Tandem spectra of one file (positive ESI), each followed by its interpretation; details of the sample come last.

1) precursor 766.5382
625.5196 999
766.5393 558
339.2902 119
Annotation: The ion is C43H77NO8P+. Class: Glycerophospholipids. (p = 1.00). Retention 6.6 min.
Assigned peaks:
- m/z 339.2902 C21H39O3+
- m/z 625.5196 C41H69O4+ (loss of C2H8NO4P)
- m/z 766.5393 C43H77NO8P+ precursor

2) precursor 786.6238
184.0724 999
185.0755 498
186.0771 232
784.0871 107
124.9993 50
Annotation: Unassigned. Retention 6.6 min.

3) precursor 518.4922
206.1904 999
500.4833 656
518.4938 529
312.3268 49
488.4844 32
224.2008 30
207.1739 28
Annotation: The ion is C34H64NO2+. Class: Fatty Acyls. (p = 1.00). Retention 6.7 min.
Assigned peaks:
- m/z 206.1904 C14H24N+
- m/z 312.3268 C20H42NO+
- m/z 500.4833 C34H62NO+ (loss of H2O)
- m/z 518.4938 C34H64NO2+ precursor

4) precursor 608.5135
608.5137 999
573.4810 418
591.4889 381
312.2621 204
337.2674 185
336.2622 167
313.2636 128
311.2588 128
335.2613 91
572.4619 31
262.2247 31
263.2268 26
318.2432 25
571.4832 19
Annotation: Not annotated. Retention 6.7 min.

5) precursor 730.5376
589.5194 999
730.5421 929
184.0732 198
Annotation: The ion is C40H77NO8P+. Class: Glycerophospholipids. (p = 0.95). Retention 6.7 min.
Assigned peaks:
- m/z 184.0732 C5H15NO4P+
- m/z 589.5194 C38H69O4+ (loss of C2H8NO4P)
- m/z 730.5421 C40H77NO8P+ precursor

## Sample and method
Organism: Aedes albopictus
Study design: Aedes albopictus were reared under short-day (diapause-inducing) or long-day (diapause-averting) photoperiod. Eggs were snap-frozen 11 days after oviposition. The study compares metabolomic and lipidomic profiles of diapausing and non-diapausing eggs.
Sample: time: 11 days post-oviposition; treatment: short day photoperiod (8h light:16h dark), diapause; material: eggs; method: QTOF positive mode
Dataset: Metabolomics Workbench ST000722 - GNPS - Metabolomics of Diapause in Aedes albopictus
Tags: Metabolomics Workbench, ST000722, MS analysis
